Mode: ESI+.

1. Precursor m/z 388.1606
strong (>30%): 121.101 [C9H13+] 93.070 [C7H9+]
medium (5-30%): 169.013 [C7H5O5+] 167.106 [C10H15O2+] 149.096 [C10H13O+] 143.034 [C6H7O4+] 141.018 [C6H5O4+] 139.111 [C9H15O+] 125.023 [C6H5O3+] 123.007 113.023 [C5H5O3+] 111.080 [C7H11O+] 97.028 [C5H5O2+] 95.085 [C7H11+] 81.070 [C6H9+] 75.044 [C3H7O2+] 57.033 [C3H5O+]
weak (<5%): 187.024 95.012 [C5H3O2+] 79.054 [C6H7+] 69.033 [C4H5O+]
ID: Ion C17H26NO9+, likely [M+NH4]+ of C17H22O9; structure open.

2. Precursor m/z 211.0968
strong (>30%): 127.075 [C7H11O2+ (C4H4O2 lost)] 123.044 [C7H7O2+ (C4H8O2 lost)] 109.064 [C7H9O+] 85.064 [C5H9O+] 81.070 [C6H9+] 67.054 [C5H7+] 43.018 [C2H3O+]
medium (5-30%): 193.086 [C11H13O3+ (H2O lost)] 175.075 [C11H11O2+ (2 H2O lost)] 165.091 [C10H13O2+ (CH2O2 lost)] 164.047 [C9H8O3+•] 160.052 155.034 [C7H7O4+ (C4H8 lost)] 153.054 [C8H9O3+ (C3H6O lost)] 151.075 [C9H11O2+ (C2H4O2 lost)] 151.039 [C8H7O3+ (C3H8O lost)] 139.039 [C7H7O3+ (C4H8O lost)] 137.059 [C8H9O2+ (C3H6O2 lost)] 127.039 [C6H7O3+ (C5H8O lost)] 125.096 [C8H13O+ (C3H2O3 lost)] 123.080 [C8H11O+ (C3H4O3 lost)] 99.080 [C6H11O+] 68.997 [C3HO2+] 65.038 [C5H5+] 57.070 [C4H9+] 57.033 [C3H5O+] 55.054 [C4H7+] 45.033 [C2H5O+]
ID: The ion is C11H15O4+.

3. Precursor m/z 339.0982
strong (>30%): 297.087 [C16H13N2O4+ (C2H2O lost)] 293.056 [C16H9N2O4+ (C2H6O lost)] 283.071 [C15H11N2O4+ (C3H4O lost)] 269.056 [C14H9N2O4+ (C4H6O lost)] 265.061 [C15H9N2O3+ (C3H6O2 lost)] 255.076 [C14H11N2O3+ (C4H4O2 lost)] 238.049 [C14H8NO3+] 237.066 [C14H9N2O2+] 209.071 [C13H9N2O+] 96.044 [C5H6NO+]
medium (5-30%): 311.103 283.108 [C16H15N2O3+ (C2O2 lost)] 282.064 [C15H10N2O4+•] 268.048 [C14H8N2O4+•] 266.044 [C15H8NO4+ (C3H7NO lost)] 254.068 [C14H10N2O3+•] 249.066 [C15H9N2O2+ (C3H6O3 lost)] 241.061 [C13H9N2O3+ (C5H6O2 lost)] 238.074 234.040 [C11H8NO5+] 233.032 [C11H7NO5+•] 227.081 [C13H11N2O2+] 221.071 [C14H9N2O+] 213.066 [C12H9N2O2+] 210.055 [C13H8NO2+] 148.039 [C8H6NO2+] 124.076 122.023 [C6H4NO2+]
ID: Ion C18H15N2O5+, likely [M+H]+ of C18H14N2O5; structure open.

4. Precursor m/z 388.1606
strong (>30%): 121.101 [C9H13+] 93.069 [C7H9+]
medium (5-30%): 187.024 [C7H7O6+] 169.013 [C7H5O5+] 167.107 [C10H15O2+] 149.096 [C10H13O+] 143.033 [C6H7O4+] 141.018 [C6H5O4+] 139.111 [C9H15O+] 125.023 [C6H5O3+] 123.007 113.023 [C5H5O3+] 111.080 [C7H11O+] 97.028 [C5H5O2+] 81.070 [C6H9+] 75.044 [C3H7O2+] 57.033 [C3H5O+]
weak (<5%): 123.116 107.085 95.012 85.028 79.054 [C6H7+] 69.033
ID: Ion C17H26NO9+, likely [M+NH4]+ of C17H22O9; structure open.

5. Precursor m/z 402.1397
strong (>30%): 163.075 [C10H11O2+] 135.080 [C9H11O+]
medium (5-30%): 181.086 [C10H13O3+] 169.013 [C7H5O5+] 143.034 [C6H7O4+] 141.018 [C6H5O4+] 123.007 113.023 [C5H5O3+] 107.085 [C8H11+] 97.028 [C5H5O2+]
weak (<5%): 153.091 125.096 125.023
ID: Ion C17H24NO10+, likely [M+NH4]+ of C17H20O10; structure open.

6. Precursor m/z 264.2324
strong (>30%): 264.232 [C17H30NO+ precursor]
medium (5-30%): 189.163 [C14H21+ (C3H9NO lost)] 149.132 [C11H17+] 147.116 [C11H15+] 133.100 [C10H13+] 121.101 [C9H13+] 119.085 [C9H11+] 107.085 [C8H11+] 93.069 [C7H9+]
weak (<5%): 246.221 [C17H28N+ (H2O lost)] 229.195 [C17H25+ (H2O + NH3 lost)] 212.939 207.175 191.143 [C13H19O+ (C4H11N lost)] 163.111 [C11H15O+] 161.132 [C12H17+] 151.111 [C10H15O+] 138.127 [C9H16N+] 137.131 [C10H17+] 123.080 [C8H11O+] 109.101 [C8H13+] 108.081 [C7H10N+] 105.069 [C8H9+] 95.085 [C7H11+] 81.069 [C6H9+] 70.065 [C4H8N+] 69.070 [C5H9+] 58.065 [C3H8N+]
ID: The ion is C17H30NO+.

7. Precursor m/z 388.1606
strong (>30%): 121.101 [C9H13+] 93.070 [C7H9+]
medium (5-30%): 187.024 [C7H7O6+] 169.013 [C7H5O5+] 167.107 [C10H15O2+] 149.096 [C10H13O+] 143.034 [C6H7O4+] 141.018 [C6H5O4+] 139.112 [C9H15O+] 125.023 [C6H5O3+] 123.007 113.023 [C5H5O3+] 111.080 [C7H11O+] 97.028 [C5H5O2+] 81.070 [C6H9+] 75.044 [C3H7O2+] 57.033 [C3H5O+]
weak (<5%): 285.148 107.085 95.085 95.013 85.028 79.054 69.033 [C4H5O+]
ID: Ion C17H26NO9+, likely [M+NH4]+ of C17H22O9; structure open.

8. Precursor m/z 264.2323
strong (>30%): 264.232 [C17H30NO+ precursor]
medium (5-30%): 189.163 [C14H21+ (C3H9NO lost)] 149.132 [C11H17+] 147.116 [C11H15+] 133.100 [C10H13+] 121.101 [C9H13+] 119.085 [C9H11+] 107.085 [C8H11+] 95.085 [C7H11+] 93.069 [C7H9+]
weak (<5%): 246.222 [C17H28N+ (H2O lost)] 229.195 [C17H25+ (H2O + NH3 lost)] 207.174 [C14H23O+ (C3H7N lost)] 187.148 [C14H19+ (C3H11NO lost)] 173.132 159.115 151.111 [C10H15O+] 138.127 [C9H16N+] 137.132 [C10H17+] 123.116 [C9H15+] 109.101 [C8H13+] 105.069 [C8H9+] 100.076 [C5H10NO+] 81.069 [C6H9+] 71.049 [C4H7O+] 70.065 [C4H8N+] 69.069 [C5H9+] 58.065 [C3H8N+]
ID: The ion is C17H30NO+.

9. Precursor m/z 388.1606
strong (>30%): 121.101 [C9H13+] 93.070 [C7H9+]
medium (5-30%): 187.024 [C7H7O6+] 169.013 [C7H5O5+] 167.107 [C10H15O2+] 149.096 [C10H13O+] 143.034 [C6H7O4+] 141.018 [C6H5O4+] 139.112 [C9H15O+] 125.023 [C6H5O3+] 123.007 113.023 [C5H5O3+] 111.080 [C7H11O+] 97.028 [C5H5O2+] 75.044 [C3H7O2+] 57.033 [C3H5O+]
weak (<5%): 107.085 95.085 [C7H11+] 95.012 [C5H3O2+] 91.054 [C7H7+] 85.028 81.070 [C6H9+] 79.054
ID: Ion C17H26NO9+, likely [M+NH4]+ of C17H22O9; structure open.

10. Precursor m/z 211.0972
strong (>30%): 155.034 [C7H7O4+ (C4H8 lost)] 127.075 [C7H11O2+ (C4H4O2 lost)] 123.044 [C7H7O2+ (C4H8O2 lost)] 109.065 [C7H9O+] 85.065 [C5H9O+] 67.054 [C5H7+] 43.018 [C2H3O+]
medium (5-30%): 193.086 [C11H13O3+ (H2O lost)] 175.075 [C11H11O2+ (2 H2O lost)] 165.091 [C10H13O2+ (CH2O2 lost)] 164.047 [C9H8O3+•] 153.054 [C8H9O3+ (C3H6O lost)] 151.075 [C9H11O2+ (C2H4O2 lost)] 151.040 [C8H7O3+ (C3H8O lost)] 139.039 [C7H7O3+ (C4H8O lost)] 137.060 [C8H9O2+ (C3H6O2 lost)] 127.039 [C6H7O3+ (C5H8O lost)] 125.096 [C8H13O+ (C3H2O3 lost)] 123.080 [C8H11O+ (C3H4O3 lost)] 119.957 99.080 [C6H11O+] 81.070 [C6H9+] 68.997 [C3HO2+] 65.038 [C5H5+] 57.070 [C4H9+] 57.033 [C3H5O+] 55.054 [C4H7+] 45.033 [C2H5O+]
ID: Ion C11H15O4+, likely [M+H]+ of C11H14O4; structure open.
Candidates for C11H14O4 [M+H]+, with the chance of each: 0.21 2-methylbutanoyl phloroglucinol, CCC(C)C(=O)c1c(O)cc(O)cc1O; 0.12 1-(2,4,6-trihydroxyphenyl)pentan-1-one, CCCCC(=O)c1c(O)cc(O)cc1O; 0.04 1-(2,4,6-trihydroxyphenyl)pentan-2-one, CCCC(=O)Cc1c(O)cc(O)cc1O; 0.63 none of these

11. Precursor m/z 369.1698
strong (>30%): 201.091 [C13H13O2+] 151.075 [C9H11O2+]
medium (5-30%): 351.158 [C22H23O4+ (H2O lost)] 336.135 324.135 [C20H20O4+•] 321.112 [C20H17O4+ (C2H8O lost)] 320.140 [C21H20O3+•] 319.132 [C21H19O3+ (CH6O2 lost)] 309.112 [C19H17O4+ (C3H8O lost)] 308.140 305.117 [C20H17O3+ (C2H8O2 lost)] 298.120 [C18H18O4+•] 293.117 [C19H17O3+ (C3H8O2 lost)] 289.122 [C20H17O2+ (C2H8O3 lost)] 283.096 [C17H15O4+ (C5H10O lost)] 268.109 231.101 [C14H15O3+] 203.107 [C13H15O2+] 189.091 [C12H13O2+] 188.083 [C12H12O2+•] 172.088 136.052 [C8H8O2+•]
weak (<5%): 339.159 [C21H23O4+ (CH2O lost)] 307.133 [C20H19O3+ (C2H6O2 lost)] 277.122 [C19H17O2+ (C3H8O3 lost)] 276.114 255.101 [C16H15O3+] 213.091 [C14H13O2+]
ID: The ion is C22H25O5+.

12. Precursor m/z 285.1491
strong (>30%): 163.075 [C10H11O2+] 151.075 [C9H11O2+] 121.065 [C8H9O+] 107.049 [C7H7O+]
medium (5-30%): 256.110 254.131 241.087 239.107 238.099 224.084 191.107 [C12H15O2+ (C6H6O lost)] 177.091 [C11H13O2+] 165.091 [C10H13O2+] 160.088 150.068 [C9H10O2+•] 147.080 [C10H11O+] 145.064 [C10H9O+] 135.080 [C9H11O+] 133.065 [C9H9O+] 119.085 [C9H11+] 119.049 [C8H7O+] 105.070 [C8H9+] 103.054 [C8H7+] 93.070 [C7H9+] 91.054 [C7H7+]
weak (<5%): 270.127 255.102 242.095
ID: The ion is C18H21O3+.
